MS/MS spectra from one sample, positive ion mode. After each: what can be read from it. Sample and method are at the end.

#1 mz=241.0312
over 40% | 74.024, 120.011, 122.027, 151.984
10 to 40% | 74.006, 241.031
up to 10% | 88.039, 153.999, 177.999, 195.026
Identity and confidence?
Peaks explained: 195.026 C5H11N2O2S2+, 151.984 C3H6NO2S2+, 122.027 C3H8NO2S+, 120.011 C3H6NO2S+, 74.024 C2H4NO2+, 74.006 C2H4NS+. [M+H]+, C6H12N2O4S2, NC(CSSCC(N)C(=O)O)C(=O)O, Cystine [level 2]. tR 15 s.

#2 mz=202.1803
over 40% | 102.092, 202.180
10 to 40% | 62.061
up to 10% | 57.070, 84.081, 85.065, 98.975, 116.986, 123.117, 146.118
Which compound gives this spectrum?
Peaks explained: 146.118 C7H16NO2+, 123.117 C9H15+, 102.092 C5H12NO+, 85.065 C5H9O+, 84.081 C5H10N+, 62.061 C2H8NO+. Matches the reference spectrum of 4-Hydroxy-1-(2-hydroxyethyl)-2,2,6,6-tetramethylpiperidine. Formula C11H23NO2, ion [M+H]+, structure CC1(C)CC(O)CC(C)(C)N1CCO. tR 19 s.

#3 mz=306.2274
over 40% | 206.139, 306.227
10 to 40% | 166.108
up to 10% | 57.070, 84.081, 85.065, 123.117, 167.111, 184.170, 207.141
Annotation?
Assigned ions: 206.139 C9H20NO4+, 184.170 C11H22NO+, 166.108 C6H16NO4+, 123.117 C9H15+, 84.081 C5H10N+. Precursor ion composition C15H32NO5+; no structure assigned. tR 21 s.

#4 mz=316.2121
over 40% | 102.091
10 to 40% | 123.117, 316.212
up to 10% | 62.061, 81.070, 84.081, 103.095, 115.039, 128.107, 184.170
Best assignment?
Assigned ions: 123.117 C9H15+, 115.039 C5H7O3+, 102.091 C5H12NO+, 81.070 C6H9+, 62.061 C2H8NO+. Ion C16H30NO5+, likely [M+H]+ of C16H29NO5; structure open. Class: Fatty Acyls. Confidence 0.91. tR 127 s.
Candidates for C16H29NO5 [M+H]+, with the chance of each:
  COC(=O)CCC(=O)OCCN1C(C)(C)CC(O)CC1(C)C 0.11
  CC1(C)CC(OC(=O)CCCC(=O)O)CC(C)(C)N1CCO (in silico) 0.03
  COC(=O)CCC(=O)OC1CC(C)(C)N(CCO)C(C)(C)C1 (in silico) 0.03
  other 0.83

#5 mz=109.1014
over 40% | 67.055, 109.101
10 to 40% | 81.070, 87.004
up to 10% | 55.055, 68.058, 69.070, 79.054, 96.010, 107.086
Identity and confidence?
Peaks explained: 81.070 C6H9+, 67.055 C5H7+, 55.055 C4H7+. Ion formula C8H13+; adduct and structure open. Confidence 1.00. tR 162 s.

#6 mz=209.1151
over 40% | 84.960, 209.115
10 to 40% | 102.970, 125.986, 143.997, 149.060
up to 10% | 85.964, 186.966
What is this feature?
Unknown. tR 173 s.

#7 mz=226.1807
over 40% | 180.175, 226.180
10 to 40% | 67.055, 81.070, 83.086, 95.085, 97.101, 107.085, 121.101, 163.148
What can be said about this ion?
Peaks explained: 180.175 C12H22N+, 163.148 C12H19+, 83.086 C6H11+, 81.070 C6H9+. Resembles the [M+H-H2O]+ spectrum of FA 13:1;O2 (m/z 227.1642); the precursor differs by +HN -O. 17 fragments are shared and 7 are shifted. That gives C13H24NO2+. Reads as O replaced by NH (such as acid to amide). The scaffold is a hypothesis. tR 260 s.

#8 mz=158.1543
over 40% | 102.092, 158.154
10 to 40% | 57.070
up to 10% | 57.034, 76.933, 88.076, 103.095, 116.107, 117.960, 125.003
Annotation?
Fragments: 102.092 C5H12NO+, 57.070 C4H9+. Ion C9H20NO+, likely [M+H]+ of C9H19NO; structure open. Confidence 0.97. tR 276 s.

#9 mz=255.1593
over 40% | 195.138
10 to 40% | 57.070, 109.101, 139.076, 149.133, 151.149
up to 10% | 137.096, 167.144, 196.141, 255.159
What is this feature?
Assigned ions: 195.138 C12H19O2+, 149.133 C11H17+, 139.076 C8H11O2+, 109.101 C8H13+. Ion C14H23O4+, likely [M+H]+ of C14H22O4; structure open. Confidence 0.90. tR 286 s.

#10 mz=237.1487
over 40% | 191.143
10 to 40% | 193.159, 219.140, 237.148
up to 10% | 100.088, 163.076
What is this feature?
Fragments: 193.159 C13H21O+, 191.143 C13H19O+, 163.076 C10H11O2+. Ion C14H21O3+, likely [M+H]+ of C14H20O3; structure open. Confidence 0.71. tR 290 s.

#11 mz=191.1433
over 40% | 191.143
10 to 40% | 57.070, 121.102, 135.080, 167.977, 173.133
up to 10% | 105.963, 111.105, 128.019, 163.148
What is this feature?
Fragment formulas: 173.133 C13H17+, 135.080 C9H11O+, 57.070 C4H9+. Ion formula C13H19O+; adduct and structure open. Confidence 0.99. tR 291 s.

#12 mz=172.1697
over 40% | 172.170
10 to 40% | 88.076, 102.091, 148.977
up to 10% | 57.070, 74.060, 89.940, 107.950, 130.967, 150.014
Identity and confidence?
Assigned ions: 102.091 C5H12NO+, 88.076 C4H10NO+, 74.060 C3H8NO+, 57.070 C4H9+. Ion C10H22NO+, likely [M+H]+ of C10H21NO; structure open. Confidence 0.99. tR 305 s.
Candidates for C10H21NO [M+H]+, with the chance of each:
  Decanamide, CCCCCCCCCC(N)=O 0.48
  other 0.52

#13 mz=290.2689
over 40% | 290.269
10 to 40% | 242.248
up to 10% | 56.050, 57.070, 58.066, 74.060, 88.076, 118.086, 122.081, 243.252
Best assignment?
Fragment formulas: 242.248 C15H32NO+, 88.076 C4H10NO+. Ion formula C16H36NO3+; adduct and structure open. Confidence 0.99. tR 307 s.

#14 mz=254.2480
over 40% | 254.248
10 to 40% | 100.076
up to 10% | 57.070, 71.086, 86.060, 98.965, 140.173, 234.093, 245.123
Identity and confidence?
Peaks explained: 100.076 C5H10NO+, 86.060 C4H8NO+. Ion formula C16H32NO+; adduct and structure open. Confidence 0.99. tR 310 s.

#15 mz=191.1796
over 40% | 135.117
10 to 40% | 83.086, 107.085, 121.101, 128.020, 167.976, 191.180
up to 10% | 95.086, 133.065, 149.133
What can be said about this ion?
Assigned ions: 135.117 C10H15+, 121.101 C9H13+, 107.085 C8H11+. Ion formula C14H23+; adduct and structure open. Confidence 1.00. tR 319 s.
Candidates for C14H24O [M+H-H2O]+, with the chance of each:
  CC(C)=CC1(O)C2(C)CCC(C2)C1(C)C 0.08
  2-methyl-4-(2,6,6-trimethylcyclohexen-1-yl)but-3-en-2-ol, CC1=C(C=CC(C)(C)O)C(C)(C)CCC1 0.04
  1,2,3,3,5,6-hexamethylbicyclo[2.2.2]oct-5-en-2-ol, CC1=C(C)C2(C)CCC1C(C)(C)C2(C)O 0.03
  other 0.85

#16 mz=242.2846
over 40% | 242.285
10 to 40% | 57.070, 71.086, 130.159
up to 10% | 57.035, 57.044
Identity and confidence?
Assigned ions: 130.159 C8H20N+, 71.086 C5H11+, 57.070 C4H9+. Ion formula C16H36N+; adduct and structure open. Class: Organonitrogen compounds. Confidence 1.00. tR 325 s.

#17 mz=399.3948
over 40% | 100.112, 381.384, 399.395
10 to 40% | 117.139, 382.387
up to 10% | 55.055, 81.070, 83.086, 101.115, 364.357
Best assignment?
Peaks explained: 381.384 C24H49N2O+, 100.112 C6H14N+. Ion C24H51N2O2+, likely [M+H]+ of C24H50N2O2; structure open. Class: Fatty Acyls. Confidence 0.99. tR 330 s.
Candidates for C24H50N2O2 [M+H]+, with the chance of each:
  N-(6-aminohexyl)-12-hydroxyoctadecanamide, CCCCCCC(O)CCCCCCCCCCC(=O)NCCCCCCN 0.30
  CCCCCCCCCCCCCCCC(O)CC(=O)NCCCCCCN (in silico) 0.04
  CCCCCCCCC(O)CCCCCCCCC(=O)NCCCCCCN (in silico) 0.03
  other 0.63

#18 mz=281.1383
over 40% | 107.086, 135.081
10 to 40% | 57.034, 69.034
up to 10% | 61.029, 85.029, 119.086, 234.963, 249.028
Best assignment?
Fragments: 135.081 C9H11O+, 107.086 C8H11+, 69.034 C4H5O+, 57.034 C3H5O+. Ion formula C15H21O5+; adduct and structure open. Confidence 1.00. tR 333 s.
Candidates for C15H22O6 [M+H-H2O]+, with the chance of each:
  Cc1ccc(C2OC(CO)C(O)C(C(O)CO)O2)cc1C 0.27
  Cc1ccc(C2OCC(O)C(C(O)C(O)CO)O2)cc1C 0.09
  Cc1ccc(C2OCC(O)C(C(O)C(O)CO)O2)c(C)c1 0.07
  other 0.57

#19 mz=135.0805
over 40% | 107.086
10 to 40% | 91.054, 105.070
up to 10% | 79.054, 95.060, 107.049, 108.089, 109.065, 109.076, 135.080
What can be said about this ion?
Main product ions: 107.086 C8H11+, 107.049 C7H7O+, 105.070 C8H9+, 91.054 C7H7+. Ion formula C9H11O+; adduct and structure open. Class: Benzene and substituted derivatives. Confidence 1.00. tR 334 s.

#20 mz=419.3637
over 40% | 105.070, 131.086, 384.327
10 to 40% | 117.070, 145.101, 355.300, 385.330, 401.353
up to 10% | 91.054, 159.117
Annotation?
Main product ions: 384.327 C26H42NO+, 131.086 C10H11+, 117.070 C9H9+, 105.070 C8H9+. Ion C26H47N2O2+, likely [M+H]+ of C26H46N2O2; structure open. Confidence 0.85. tR 336 s.

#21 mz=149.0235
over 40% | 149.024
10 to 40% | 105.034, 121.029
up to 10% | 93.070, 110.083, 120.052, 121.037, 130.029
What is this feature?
Fragments: 121.029 C7H5O2+, 105.034 C7H5O+. Ion formula C8H5O3+; adduct and structure open. Confidence 0.98. tR 358 s.

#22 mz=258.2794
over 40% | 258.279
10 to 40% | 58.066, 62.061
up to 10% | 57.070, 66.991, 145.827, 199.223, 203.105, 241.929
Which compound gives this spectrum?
Fragments: 62.061 C2H8NO+, 58.066 C3H8N+, 57.070 C4H9+. Ion formula C16H36NO+; adduct and structure open. Confidence 0.97. tR 360 s.

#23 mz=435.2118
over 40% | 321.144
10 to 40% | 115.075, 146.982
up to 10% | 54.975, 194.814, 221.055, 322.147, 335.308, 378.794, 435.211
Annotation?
Main product ions: 321.144 C12H27NaO6P+, 221.055 C6H15NaO5P+, 146.982 C2H5NaO4P+, 115.075 C6H11O2+. Ion C18H37NaO8P+, likely [M+Na]+ of C18H37O8P; structure open. Class: Organic phosphoric acids and derivatives. Confidence 0.96. tR 373 s.
Candidates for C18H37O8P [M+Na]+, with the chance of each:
  bis(2-butoxyethyl) 2-(4-oxobutoxy)ethyl phosphate, CCCCOCCOP(=O)(OCCOCCCC)OCCOCCCC=O 0.11
  CCCCOCCOP(=O)(OCCOCCCC)OCCOC(=O)CCC (in silico) 0.08
  CCCCOCCOP(=O)(OCCOCCCC)OCCOC(=O)C(C)C (in silico) 0.03
  other 0.78

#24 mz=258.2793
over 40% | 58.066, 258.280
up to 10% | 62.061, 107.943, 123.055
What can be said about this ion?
Assigned ions: 62.061 C2H8NO+, 58.066 C3H8N+. Ion formula C16H36NO+; adduct and structure open. Confidence 0.99. tR 390 s.

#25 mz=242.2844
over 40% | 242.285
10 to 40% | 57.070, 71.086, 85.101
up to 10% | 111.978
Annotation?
Fragment formulas: 85.101 C6H13+, 71.086 C5H11+, 57.070 C4H9+. Ion formula C16H36N+; adduct and structure open. Class: Organonitrogen compounds. Confidence 1.00. tR 395 s.

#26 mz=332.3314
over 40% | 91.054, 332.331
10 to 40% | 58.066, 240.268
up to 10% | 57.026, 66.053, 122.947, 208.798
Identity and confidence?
Ion formula C23H42N+; adduct and structure open. Class: Benzene and substituted derivatives. Confidence 1.00. tR 422 s.

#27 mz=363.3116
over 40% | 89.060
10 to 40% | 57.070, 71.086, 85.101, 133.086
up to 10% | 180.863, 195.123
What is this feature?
Main product ions: 195.123 C8H19O5+, 85.101 C6H13+, 71.086 C5H11+, 57.070 C4H9+. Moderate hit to 3,6,9,12-Tetraoxatetracosan-1-ol, CCCCCCCCCCCCOCCOCCOCCOCCO; C20H42O5 as [M+H]+. The formula is firmer than the structure. Branching and double-bond position are not determined by this spectrum. tR 430 s.

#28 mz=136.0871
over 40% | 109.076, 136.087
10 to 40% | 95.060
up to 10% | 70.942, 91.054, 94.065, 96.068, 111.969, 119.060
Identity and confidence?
Peaks explained: 119.060 C7H7N2+, 109.076 C6H9N2+, 95.060 C5H7N2+. Ion formula C7H10N3+; adduct and structure open. Confidence 1.00. tR 440 s.

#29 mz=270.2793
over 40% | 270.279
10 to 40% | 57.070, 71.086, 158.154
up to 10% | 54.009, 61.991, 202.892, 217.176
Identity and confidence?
Assigned ions: 158.154 C9H20NO+, 71.086 C5H11+. Ion C17H36NO+, likely [M+H]+ of C17H35NO; structure open. Confidence 0.97. tR 471 s.
Candidates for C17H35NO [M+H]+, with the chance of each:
  N,N-bis(2-ethylhexyl)formamide, CCCCC(CC)CN(C=O)CC(CC)CCCC 0.28
  N,N-dioctylformamide, CCCCCCCCN(C=O)CCCCCCCC 0.06
  N-octylnonanamide, CCCCCCCCNC(=O)CCCCCCCC 0.04
  other 0.62

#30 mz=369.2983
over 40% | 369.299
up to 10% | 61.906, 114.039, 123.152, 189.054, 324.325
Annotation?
No annotation. tR 479 s.

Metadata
Instrument: Q Exactive
Preparation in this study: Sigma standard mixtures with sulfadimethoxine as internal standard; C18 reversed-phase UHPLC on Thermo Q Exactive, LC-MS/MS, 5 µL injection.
Run details: method: C18 reversed-phase UHPLC, Q Exactive, LC-MS/MS; material: Sigma chemical standard mixture; run type: standard
Project: ONR - Primary - Standards
Accession: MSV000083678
